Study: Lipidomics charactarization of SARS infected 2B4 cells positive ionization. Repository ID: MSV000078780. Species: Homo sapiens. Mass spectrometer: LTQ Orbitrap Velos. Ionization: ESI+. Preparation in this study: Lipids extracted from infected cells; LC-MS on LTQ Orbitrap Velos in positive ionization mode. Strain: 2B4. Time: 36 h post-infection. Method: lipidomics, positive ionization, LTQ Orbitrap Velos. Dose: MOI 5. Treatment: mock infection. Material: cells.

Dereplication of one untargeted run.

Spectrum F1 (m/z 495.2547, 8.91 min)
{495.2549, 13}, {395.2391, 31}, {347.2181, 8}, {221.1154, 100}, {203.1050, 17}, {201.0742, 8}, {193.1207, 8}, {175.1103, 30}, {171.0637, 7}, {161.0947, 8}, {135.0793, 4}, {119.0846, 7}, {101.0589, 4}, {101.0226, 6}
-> The ion is best explained as C26H39O9+.
Peak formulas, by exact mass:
101.0226 C4H5O3+
101.0589 C5H9O2+
119.0846 C9H11+
135.0793 C9H11O+
161.0947 C11H13O+
171.0637 C8H11O4+
175.1103 C12H15O+
193.1207 C12H17O2+
201.0742 C9H13O5+
203.1050 C13H15O2+
221.1154 C13H17O3+
347.2181 C21H31O4+
395.2391 C22H35O6+
495.2549 C26H39O9+ precursor

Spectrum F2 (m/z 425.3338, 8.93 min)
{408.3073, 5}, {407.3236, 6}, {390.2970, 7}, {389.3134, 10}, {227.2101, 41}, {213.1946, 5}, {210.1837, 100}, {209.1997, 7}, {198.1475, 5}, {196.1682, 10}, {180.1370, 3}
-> The ion is C24H45N2O4+. Confidence 0.91.
Peak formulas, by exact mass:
196.1682 C12H22NO+
198.1475 C11H20NO2+
209.1997 C13H25N2+
210.1837 C13H24NO+
213.1946 C12H25N2O+
227.2101 C13H27N2O+
389.3134 C24H41N2O2+ (2 H2O lost)
390.2970 C24H40NO3+ (H2O + NH3 lost)
407.3236 C24H43N2O3+ (H2O lost)
408.3073 C24H42NO4+ (NH3 lost)

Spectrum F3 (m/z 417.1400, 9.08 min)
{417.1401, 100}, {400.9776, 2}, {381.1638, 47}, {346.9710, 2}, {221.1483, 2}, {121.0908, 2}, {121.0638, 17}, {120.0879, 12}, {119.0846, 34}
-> C21H27ClNaO5+; most likely C21H27ClO5 as [M+Na]+. No structure assigned. Confidence 0.93.
Candidates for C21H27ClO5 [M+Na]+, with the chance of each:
CC(C)(c1ccc(OCC(O)CO)cc1)c1ccc(OCC(O)CCl)cc1 24%
CC12C=CC(=O)C=C1CCC1C2C(O)CC2(C)C1CC(O)C2(O)C(=O)CCl 21%
CC12C=CC(=O)C=C1C(Cl)CC1C2C(O)CC2(C)C1CCC2(O)C(=O)CO 20%
Loteprednol, CC12C=CC(=O)C=C1CCC1C2C(O)CC2(C)C1CCC2(O)C(=O)OCCl 5%
not listed 30%
Peak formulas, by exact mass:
119.0846 C9H11+
121.0638 C8H9O+
381.1638 C21H26NaO5+ (HCl lost)
417.1401 C21H27ClNaO5+ precursor

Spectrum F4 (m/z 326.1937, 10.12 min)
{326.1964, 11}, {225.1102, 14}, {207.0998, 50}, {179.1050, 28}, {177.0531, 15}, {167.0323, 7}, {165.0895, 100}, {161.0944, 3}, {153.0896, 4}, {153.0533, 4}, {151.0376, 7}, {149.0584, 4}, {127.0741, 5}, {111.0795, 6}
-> The ion is C17H28NO5+. Confidence 0.95.
Peak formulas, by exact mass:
111.0795 C7H11O+
127.0741 C7H11O2+
149.0584 C9H9O2+
151.0376 C8H7O3+
153.0533 C8H9O3+
165.0895 C10H13O2+
167.0323 C8H7O4+
177.0531 C10H9O3+
179.1050 C11H15O2+
207.0998 C12H15O3+
225.1102 C12H17O4+
326.1964 C17H28NO5+ precursor

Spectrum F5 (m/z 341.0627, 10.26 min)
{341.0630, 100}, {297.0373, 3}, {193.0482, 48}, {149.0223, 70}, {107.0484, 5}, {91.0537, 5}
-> The ion is C18H13O7+. Likely class: Carboxylic acids and derivatives. Confidence 0.99.
Peak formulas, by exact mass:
91.0537 C7H7+
107.0484 C7H7O+
149.0223 C8H5O3+
193.0482 C10H9O4+
341.0630 C18H13O7+ precursor

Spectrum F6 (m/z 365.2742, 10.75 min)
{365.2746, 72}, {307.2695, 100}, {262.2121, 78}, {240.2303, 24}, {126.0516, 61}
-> Lauramidopropyl betaine, CCCCCCCCCCCC(=O)NCCC[N+](C)(C)CC(=O)[O-] or a close isomer (C19H38N2O3, [M+Na]+). Likely class: Carboxylic acids and derivatives. Confidence 0.94.
Candidates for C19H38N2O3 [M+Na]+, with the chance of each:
Lauramidopropyl betaine, CCCCCCCCCCCC(=O)NCCC[N+](C)(C)CC(=O)[O-] 94%
not listed 6%
Peak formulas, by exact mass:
126.0516 C4H9NNaO2+
240.2303 C15H30NO+
262.2121 C15H29NNaO+
307.2695 C17H36N2NaO+ (C2H2O2 lost)
365.2746 C19H38N2NaO3+ precursor

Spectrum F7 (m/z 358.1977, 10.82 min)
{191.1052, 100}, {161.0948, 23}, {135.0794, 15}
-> The ion is C21H28NO4+. Likely class: Benzene and substituted derivatives. Confidence 1.00.
Peak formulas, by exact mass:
135.0794 C9H11O+
161.0948 C11H13O+
191.1052 C12H15O2+

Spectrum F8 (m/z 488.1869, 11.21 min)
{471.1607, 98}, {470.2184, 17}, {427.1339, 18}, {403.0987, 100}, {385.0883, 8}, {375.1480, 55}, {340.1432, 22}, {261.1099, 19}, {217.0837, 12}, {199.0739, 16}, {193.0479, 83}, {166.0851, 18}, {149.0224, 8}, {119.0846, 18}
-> Formula only (level 4): ion C25H30NO9+; adduct uncertain.
Peak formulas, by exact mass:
119.0846 C9H11+
149.0224 C8H5O3+
166.0851 C9H12NO2+
193.0479 C10H9O4+
199.0739 C13H11O2+
217.0837 C13H13O3+
261.1099 C15H17O4+
340.1432 C24H20O2+•
375.1480 C16H25NO9+•
385.0883 C20H17O8+
403.0987 C20H19O9+ (C5H11N lost)
427.1339 C23H23O8+ (C2H7NO lost)
471.1607 C25H27O9+ (NH3 lost)

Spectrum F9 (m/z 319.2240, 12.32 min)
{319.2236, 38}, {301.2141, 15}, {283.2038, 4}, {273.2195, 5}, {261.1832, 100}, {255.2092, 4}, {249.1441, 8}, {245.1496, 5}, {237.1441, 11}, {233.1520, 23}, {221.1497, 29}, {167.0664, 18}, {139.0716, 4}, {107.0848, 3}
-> The ion is C20H31O3+. Confidence 1.00.
Peak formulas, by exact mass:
233.1520 C15H21O2+ (C5H10O lost)
261.1832 C17H25O2+ (C3H6O lost)
273.2195 C19H29O+ (CH2O2 lost)
301.2141 C20H29O2+ (H2O lost)
319.2236 C20H31O3+ precursor

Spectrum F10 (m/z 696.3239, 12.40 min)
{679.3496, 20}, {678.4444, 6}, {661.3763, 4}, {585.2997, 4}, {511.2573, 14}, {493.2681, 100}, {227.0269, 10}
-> Formula C38H42FN7O5 ([M+H]+), rings plus double bonds: 21. No structure assigned.

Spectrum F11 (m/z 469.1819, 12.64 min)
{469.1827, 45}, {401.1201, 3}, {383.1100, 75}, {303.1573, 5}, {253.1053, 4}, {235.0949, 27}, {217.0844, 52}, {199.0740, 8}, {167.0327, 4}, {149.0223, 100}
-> Tentative composition C26H29O8+. Confidence 0.58.
Peak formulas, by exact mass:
149.0223 C8H5O3+
199.0740 C13H11O2+
217.0844 C13H13O3+
235.0949 C13H15O4+
253.1053 C13H17O5+
303.1573 C18H23O4+
383.1100 C21H19O7+ (C5H10O lost)
469.1827 C26H29O8+ precursor

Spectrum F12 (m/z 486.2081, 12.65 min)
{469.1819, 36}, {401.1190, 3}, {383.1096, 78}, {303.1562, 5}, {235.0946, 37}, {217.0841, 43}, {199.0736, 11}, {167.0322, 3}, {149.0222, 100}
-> C26H32NO8+; most likely C26H28O8 as [M+NH4]+. No structure assigned. Confidence 0.78.
Candidates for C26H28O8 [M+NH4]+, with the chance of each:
CC1(C)COC(=O)c2ccc(cc2)C(=O)OCC(C)(C)COC(=O)c2ccc(cc2)C(=O)OC1 23%
CC1(C)COC(=O)c2cccc(c2)C(=O)OCC(C)(C)COC(=O)c2cccc(c2)C(=O)OC1 20%
CC1(C)COC(=O)c2ccccc2C(=O)OCC(C)(C)COC(=O)c2ccccc2C(=O)OC1 17%
O=C1OCCCCCOC(=O)c2ccc(cc2)C(=O)OCCCCCOC(=O)c2ccc1cc2 4%
not listed 36%
Peak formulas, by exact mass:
149.0222 C8H5O3+
199.0736 C13H11O2+
217.0841 C13H13O3+
235.0946 C13H15O4+
303.1562 C18H23O4+
383.1096 C21H19O7+
469.1819 C26H29O8+ (NH3 lost)

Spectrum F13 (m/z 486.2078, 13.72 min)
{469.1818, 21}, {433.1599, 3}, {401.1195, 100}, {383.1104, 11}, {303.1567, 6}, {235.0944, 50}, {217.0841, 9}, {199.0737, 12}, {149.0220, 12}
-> C26H32NO8+; most likely C26H28O8 as [M+NH4]+. No structure assigned. Confidence 0.79.
Candidates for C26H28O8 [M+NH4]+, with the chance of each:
CC1(C)COC(=O)c2cccc(c2)C(=O)OCC(C)(C)COC(=O)c2cccc(c2)C(=O)OC1 17%
CC1(C)COC(=O)c2ccc(cc2)C(=O)OCC(C)(C)COC(=O)c2ccc(cc2)C(=O)OC1 16%
O=C1OCCCCCOC(=O)c2ccc(cc2)C(=O)OCCCCCOC(=O)c2ccc1cc2 15%
CC1(C)COC(=O)c2ccccc2C(=O)OCC(C)(C)COC(=O)c2ccccc2C(=O)OC1 4%
not listed 48%
Peak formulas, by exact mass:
149.0220 C8H5O3+
199.0737 C13H11O2+
217.0841 C13H13O3+
235.0944 C13H15O4+
303.1567 C18H23O4+
383.1104 C21H19O7+
401.1195 C21H21O8+ (C5H11N lost)
469.1818 C26H29O8+ (NH3 lost)

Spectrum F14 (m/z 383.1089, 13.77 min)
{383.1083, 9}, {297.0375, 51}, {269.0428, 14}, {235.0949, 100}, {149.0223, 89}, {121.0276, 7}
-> Tentative composition C21H19O7+. Confidence 0.64.
Peak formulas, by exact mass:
121.0276 C7H5O2+
149.0223 C8H5O3+
235.0949 C13H15O4+
269.0428 C15H9O5+
297.0375 C16H9O6+ (C5H10O lost)
383.1083 C21H19O7+ precursor

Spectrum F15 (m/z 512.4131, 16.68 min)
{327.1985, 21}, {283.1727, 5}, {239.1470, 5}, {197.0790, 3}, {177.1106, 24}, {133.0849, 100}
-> C26H58NO8+; most likely C26H54O8 as [M+NH4]+. No structure assigned. Likely class: Organooxygen compounds. Confidence 0.95.
Candidates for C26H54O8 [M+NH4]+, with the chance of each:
Dodecylheptaglycol, CCCCCCCCCCCCOCCOCCOCCOCCOCCOCCOCCO 33%
CCCCCCCCCCC(C)OCCOCCOCCOCCOCCOCCOCCO (in silico) 4%
CCCCCCCC(CCCC)OCCOCCOCCOCCOCCOCCOCCO 4%
not listed 59%
Peak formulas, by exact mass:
133.0849 C6H13O3+
177.1106 C8H17O4+
239.1470 C10H23O6+
283.1727 C12H27O7+
327.1985 C14H31O8+

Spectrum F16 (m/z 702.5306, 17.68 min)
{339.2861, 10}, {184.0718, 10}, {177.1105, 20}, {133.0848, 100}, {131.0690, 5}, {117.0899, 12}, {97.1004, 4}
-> C35H76NO12+; most likely C35H72O12 as [M+NH4]+. No structure assigned. Confidence 0.96.
Candidates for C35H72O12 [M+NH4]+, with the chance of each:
CCCCCCCCCCCCCOCCOCCOCCOCCOCCOCCOCCOCCOCCOCCOCCO 23%
CC(C)CCCCCCCCCCOCCOCCOCCOCCOCCOCCOCCOCCOCCOCCOCCO 11%
not listed 66%
Peak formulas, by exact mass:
97.1004 C7H13+
117.0899 C6H13O2+
131.0690 C6H11O3+
133.0848 C6H13O3+
177.1105 C8H17O4+
184.0718 C9H12O4+•
339.2861 C21H39O3+

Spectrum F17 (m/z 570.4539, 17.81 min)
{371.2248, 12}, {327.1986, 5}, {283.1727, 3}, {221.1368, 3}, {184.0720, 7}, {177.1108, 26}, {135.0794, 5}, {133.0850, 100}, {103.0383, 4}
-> C29H64NO9+; most likely C29H60O9 as [M+NH4]+. No structure assigned. Likely class: Organooxygen compounds. Confidence 0.91.
Candidates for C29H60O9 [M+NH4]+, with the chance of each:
CCCCCCCCCCCC(C)OCCOCCOCCOCCOCCOCCOCCOCCO 27%
CCCCCCCCCCCCCOCCOCCOCCOCCOCCOCCOCCOCCO 18%
not listed 55%
Peak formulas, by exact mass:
133.0850 C6H13O3+
135.0794 C9H11O+
177.1108 C8H17O4+
327.1986 C14H31O8+
371.2248 C16H35O9+

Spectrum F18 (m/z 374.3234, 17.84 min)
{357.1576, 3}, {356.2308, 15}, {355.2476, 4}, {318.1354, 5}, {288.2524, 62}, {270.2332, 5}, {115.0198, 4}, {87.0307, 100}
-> The ion is C21H44NO4+. Confidence 0.99.

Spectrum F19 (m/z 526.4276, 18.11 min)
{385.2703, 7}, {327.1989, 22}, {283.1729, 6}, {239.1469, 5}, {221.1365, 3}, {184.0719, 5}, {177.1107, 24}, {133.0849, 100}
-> C27H60NO8+; most likely C27H56O8 as [M+NH4]+. No structure assigned. Likely class: Organooxygen compounds. Confidence 0.97.
Candidates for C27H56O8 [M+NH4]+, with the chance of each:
CCCCCCCCCCCCCOCCOCCOCCOCCOCCOCCOCCO 17%
CCCCCCCCCCCC(C)OCCOCCOCCOCCOCCOCCOCCO (in silico) 9%
not listed 74%
Peak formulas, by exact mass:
239.1469 C10H23O6+
283.1729 C12H27O7+
327.1989 C14H31O8+

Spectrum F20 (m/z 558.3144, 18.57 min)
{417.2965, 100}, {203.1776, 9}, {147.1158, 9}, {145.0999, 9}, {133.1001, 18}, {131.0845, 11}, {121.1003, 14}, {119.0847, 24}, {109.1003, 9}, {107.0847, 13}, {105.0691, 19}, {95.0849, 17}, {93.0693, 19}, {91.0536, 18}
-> The ion is C28H49NO8P+. Likely class: Glycerophospholipids. Confidence 1.00.
Peak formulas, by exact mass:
91.0536 C7H7+
93.0693 C7H9+
95.0849 C7H11+
105.0691 C8H9+
107.0847 C8H11+
109.1003 C8H13+
119.0847 C9H11+
121.1003 C9H13+
131.0845 C10H11+
133.1001 C10H13+
145.0999 C11H13+
147.1158 C11H15+
203.1776 C15H23+
417.2965 C26H41O4+
